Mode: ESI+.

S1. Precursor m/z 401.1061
strong (>30%): 127.0325 [C5H7N2S+] 168.0768 [C7H10N3O2+] 202.0644 [C7H12N3O2S+] 401.1060 [C14H21N6O4S2+ precursor]
medium (5-30%): 128.0409 156.0589 [C6H10N3S+] 170.0923 [C7H12N3O2+] 200.0488 [C7H10N3O2S+] 201.0565 234.0365 [C7H12N3O2S2+]
weak (<5%): 66.9285 114.0247 124.0869 154.0434 169.0813 185.0378
Interpretation: Likely formula C14H20N6O4S2 ([M+H]+, ion C14H21N6O4S2+). Likely class: Carboxylic acids and derivatives. Observed at 151 s.
Ranked candidates for C14H20N6O4S2 [M+H]+: ovothiol A disulfide, Cn1cnc(SSc2ncn(C)c2CC(N)C(=O)O)c1CC(N)C(=O)O: 44% | Cn1cnc(CC(N)C(=O)O)c1SSc1c(CC(N)C(=O)O)ncn1C: 14% | none of these: 42%

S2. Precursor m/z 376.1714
strong (>30%): 70.0658 [C4H8N+] 84.0813 [C5H10N+] 86.0969 [C5H12N+] 112.0508 [C4H6N3O+] 129.1023 [C6H13N2O+] 148.0602 [C5H10NO4+] 201.1233 [C9H17N2O3+] 244.0932 [C9H14N3O5+]
medium (5-30%): 72.0814 [C4H10N+] 84.0447 [C4H6NO+] 88.0400 [C3H6NO2+] 102.0553 [C4H8NO2+] 116.0715 [C5H10NO2+] 120.0810 [C8H10N+] 127.0328 130.0499 [C5H8NO3+] 133.0611 [C4H9N2O3+] 134.0444 [C4H8NO4+] 147.1127 [C6H15N2O2+] 181.0604 [C8H9N2O3+] 183.1130 [C9H15N2O2+] 184.0733 197.1285 [C10H17N2O2+] 215.1385 217.0821 [C8H13N2O5+] 226.1191 [C10H16N3O3+] 229.1188 [C10H17N2O4+] 245.0771 [C9H13N2O6+]
weak (<5%): 60.0451 [C2H6NO+] 74.0606 104.1072 [C5H14NO+] 129.0659 [C5H9N2O2+] 132.1023 [C6H14NO2+] 136.0761 [C8H10NO+] 147.0762 [C5H11N2O3+] 263.0893
Interpretation: Likely formula C15H25N3O8 ([M+H]+, ion C15H26N3O8+). Observed at 149 s.

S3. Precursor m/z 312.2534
strong (>30%): 119.0858 [C9H11+] 125.0963 [C8H13O+] 221.1904 [C15H25O+ (C3H9NO2 lost)] 254.8819 264.2321 [C17H30NO+ (CH4O2 lost)] 276.2323 [C18H30NO+ (2 H2O lost)] 298.8717
medium (5-30%): 56.0503 [C3H6N+] 57.0706 [C4H9+] 67.0550 [C5H7+] 70.0658 [C4H8N+] 79.0548 [C6H7+] 81.0704 [C6H9+] 84.0815 [C5H10N+] 85.1017 [C6H13+] 91.0549 [C7H7+] 93.0705 [C7H9+] 94.0655 [C6H8N+] 95.0860 [C7H11+] 97.1016 [C7H13+] 107.0855 [C8H11+] 113.0966 [C7H13O+] 121.1016 [C9H13+] 124.1124 [C8H14N+] 129.1026 133.1014 [C10H13+] 136.1122 [C9H14N+] 145.1014 [C11H13+] 147.1169 [C11H15+] 171.1171 [C13H15+] 231.9803 258.2216 [C18H28N+ (3 H2O lost)] 277.2363 280.8606 294.2423 [C18H32NO2+ (H2O lost)] 299.0606
Interpretation: The ion is C18H34NO3+. Observed at 159 s.

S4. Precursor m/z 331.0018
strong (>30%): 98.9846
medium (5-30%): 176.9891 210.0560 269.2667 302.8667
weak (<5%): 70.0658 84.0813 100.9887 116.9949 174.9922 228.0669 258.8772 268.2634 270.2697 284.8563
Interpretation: Unassigned. Observed at 159 s.

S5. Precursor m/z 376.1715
strong (>30%): 70.0658 [C4H8N+] 84.0814 [C5H10N+] 86.0970 [C5H12N+] 112.0506 [C4H6N3O+] 129.1024 [C6H13N2O+] 148.0602 [C5H10NO4+] 201.1236 [C9H17N2O3+] 244.0920
medium (5-30%): 72.0812 [C4H10N+] 84.0448 [C4H6NO+] 87.0557 [C3H7N2O+] 88.0397 [C3H6NO2+] 102.0553 [C4H8NO2+] 104.1074 [C5H14NO+] 116.0705 [C5H10NO2+] 127.0327 130.0500 [C5H8NO3+] 133.0609 [C4H9N2O3+] 134.0448 [C4H8NO4+] 136.0754 [C8H10NO+] 181.0605 [C8H9N2O3+] 183.1127 [C9H15N2O2+] 197.1286 [C10H17N2O2+] 215.1390 [C10H19N2O3+] 217.0813 229.1185 [C10H17N2O4+] 245.0777 [C9H13N2O6+] 263.0874 [C9H15N2O7+]
weak (<5%): 110.0720 [C5H8N3+] 132.1021 [C6H14NO2+] 147.0763 [C5H11N2O3+] 147.1133 [C6H15N2O2+] 199.0711 [C8H11N2O4+] 209.0923 [C10H13N2O3+] 226.0830 [C9H12N3O4+] 226.1188 [C10H16N3O3+]
Interpretation: Likely formula C15H25N3O8 ([M+H]+, ion C15H26N3O8+). Observed at 161 s.

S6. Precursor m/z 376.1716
strong (>30%): 70.0658 [C4H8N+] 84.0813 [C5H10N+] 86.0969 [C5H12N+] 112.0507 [C4H6N3O+] 129.1023 [C6H13N2O+] 148.0604 [C5H10NO4+] 201.1233 [C9H17N2O3+]
medium (5-30%): 60.0451 [C2H6NO+] 72.0815 [C4H10N+] 84.0448 [C4H6NO+] 87.0558 [C3H7N2O+] 88.0397 [C3H6NO2+] 102.0552 [C4H8NO2+] 104.1073 [C5H14NO+] 110.0715 [C5H8N3+] 116.0705 [C5H10NO2+] 127.0326 130.0498 [C5H8NO3+] 132.1021 [C6H14NO2+] 133.0609 [C4H9N2O3+] 134.0450 [C4H8NO4+] 147.0758 [C5H11N2O3+] 147.1129 [C6H15N2O2+] 181.0604 [C8H9N2O3+] 183.1126 [C9H15N2O2+] 197.1285 [C10H17N2O2+] 209.0923 [C10H13N2O3+] 215.1397 [C10H19N2O3+] 217.0820 [C8H13N2O5+] 226.1194 [C10H16N3O3+] 229.1186 [C10H17N2O4+] 244.0934 [C9H14N3O5+] 245.0759 263.0874 [C9H15N2O7+]
weak (<5%): 74.0605 [C3H8NO+] 184.0736
Interpretation: Likely formula C15H25N3O8 ([M+H]+, ion C15H26N3O8+). Observed at 155 s.

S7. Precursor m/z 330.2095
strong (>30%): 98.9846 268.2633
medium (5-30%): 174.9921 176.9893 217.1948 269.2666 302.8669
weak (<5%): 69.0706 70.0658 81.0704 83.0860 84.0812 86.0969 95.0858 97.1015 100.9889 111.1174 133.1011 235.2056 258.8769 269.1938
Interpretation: Unknown. Observed at 156 s.

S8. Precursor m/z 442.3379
strong (>30%): 59.0499 [C3H7O+] 117.0913 [C6H13O2+]
medium (5-30%): 57.0343 [C3H5O+] 70.0658 84.0814 86.0970 127.0327 129.1024 197.0854 200.0489 202.0639
weak (<5%): 72.0815 74.0605 81.0704 84.0451 110.0719 120.0807 136.0757 156.0587 175.1331
Interpretation: The ion is C21H48NO8+. Likely class: Organooxygen compounds. Observed at 157 s.

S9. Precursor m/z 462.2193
strong (>30%): 86.0970 [C5H12N+] 173.0920 [C7H13N2O3+]
medium (5-30%): 70.0659 [C4H8N+] 72.0815 [C4H10N+] 84.0813 [C5H10N+] 88.0396 [C3H6NO2+] 98.9845 102.0554 [C4H8NO2+] 120.0808 [C8H10N+] 127.0328 128.0707 [C6H10NO2+] 129.1024 [C6H13N2O+] 134.0449 [C4H8NO4+] 174.9926 199.1081 [C9H15N2O3+] 201.0870 [C8H13N2O4+] 239.1036 [C11H15N2O4+] 262.1396 [C10H20N3O5+] 281.9887 302.1343 [C12H20N3O6+] 359.0286 373.1718 [C15H25N4O7+ (C3H7NO2 lost)]
weak (<5%): 74.0608 [C3H8NO+] 84.0449 [C4H6NO+] 91.0578 116.0347 [C4H6NO3+] 116.0708 [C5H10NO2+] 133.0607 [C4H9N2O3+] 174.0963 176.9896 184.0600 201.1236 [C9H17N2O3+] 217.0818 [C8H13N2O5+] 244.1308 263.9779 390.0000
Interpretation: Likely formula C18H31N5O9 ([M+H]+, ion C18H32N5O9+). Likely class: Carboxylic acids and derivatives. Observed at 156 s.
Ranked candidates for C18H31N5O9 [M+H]+: Ala-gamma-Glu-meso-Dap-Ala, CC(N)C(=O)NC(CCC(=O)NC(CCCC(N)C(=O)O)C(=O)NC(C)C(=O)O)C(=O)O: 49% | none of these: 51%

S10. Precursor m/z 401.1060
strong (>30%): 127.0325 [C5H7N2S+] 168.0767 [C7H10N3O2+] 202.0643 [C7H12N3O2S+] 401.1058 [C14H21N6O4S2+ precursor]
medium (5-30%): 128.0409 156.0589 [C6H10N3S+] 170.0922 [C7H12N3O2+] 200.0487 [C7H10N3O2S+] 201.0565 234.0364 [C7H12N3O2S2+]
weak (<5%): 154.0431 169.0807 185.0379 203.0673
Interpretation: Likely formula C14H20N6O4S2 ([M+H]+, ion C14H21N6O4S2+). Likely class: Carboxylic acids and derivatives. Observed at 157 s.
Ranked candidates for C14H20N6O4S2 [M+H]+: ovothiol A disulfide, Cn1cnc(SSc2ncn(C)c2CC(N)C(=O)O)c1CC(N)C(=O)O: 44% | Cn1cnc(CC(N)C(=O)O)c1SSc1c(CC(N)C(=O)O)ncn1C: 14% | none of these: 42%

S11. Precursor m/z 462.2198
strong (>30%): 173.0921 [C7H13N2O3+]
medium (5-30%): 67.0963 70.0659 [C4H8N+] 72.0814 [C4H10N+] 84.0813 [C5H10N+] 86.0968 [C5H12N+] 88.0399 [C3H6NO2+] 98.9846 102.0552 [C4H8NO2+] 128.0710 [C6H10NO2+] 129.1024 [C6H13N2O+] 134.0449 [C4H8NO4+] 184.0605 [C8H10NO4+] 199.1079 [C9H15N2O3+] 201.1236 [C9H17N2O3+] 239.1039 [C11H15N2O4+] 262.1395 [C10H20N3O5+] 281.9876 302.1351 [C12H20N3O6+] 359.0291 373.1720 [C15H25N4O7+ (C3H7NO2 lost)]
weak (<5%): 84.0450 [C4H6NO+] 91.0577 110.0712 120.0810 [C8H10N+] 127.0327 130.0498 133.0610 147.0763 148.0609 174.9928 187.1086 201.0865 244.1287 263.9792 390.0048
Interpretation: Likely formula C18H31N5O9 ([M+H]+, ion C18H32N5O9+). Likely class: Carboxylic acids and derivatives. Observed at 161 s.
Ranked candidates for C18H31N5O9 [M+H]+: Ala-gamma-Glu-meso-Dap-Ala, CC(N)C(=O)NC(CCC(=O)NC(CCCC(N)C(=O)O)C(=O)NC(C)C(=O)O)C(=O)O: 49% | none of these: 51%

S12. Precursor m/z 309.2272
strong (>30%): 59.0500 [C3H7O+]
medium (5-30%): 57.0343 [C3H5O+] 67.0550 [C5H7+] 81.0705 [C6H9+] 84.0813 117.0913 [C6H13O2+] 165.1271 [C11H17O+] 229.9816 291.1956
weak (<5%): 57.0707 69.0705 [C5H9+] 70.0658 83.0862 84.0448 85.1018 86.0969 87.0448 93.0705 95.0496 95.0859 [C7H11+] 101.0600 [C5H9O2+] 105.0705 107.0861 111.0445 113.0966 115.0396 119.0855 121.1017 125.0598 129.1018 147.1166 161.0966 245.1908 263.0489 273.1852 294.8380
Interpretation: Likely formula C15H32O6 ([M+H]+, ion C15H33O6+). Observed at 159 s.
Ranked candidates for C15H32O6 [M+H]+: PPG (5), CC(O)COC(C)COC(C)COC(C)COC(C)CO: 41% | 2-[2-(2-hydroxypropoxy)propoxy]-7-methyloctane-1,5,7-triol, CC(O)COC(C)COC(CO)CCC(O)CC(C)(C)O: 4% | CC(O)COC(C)COCC(C)OCC(C)OCC(C)O: 4% | none of these: 51%

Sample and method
Organism: Bathymodiolus azoricus
Mass spectrometer: Q Exactive
Preparation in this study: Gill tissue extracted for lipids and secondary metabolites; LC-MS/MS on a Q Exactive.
Material: gill tissue
Project: Bathymodiolus comp
Keywords: metabolomics
Accession: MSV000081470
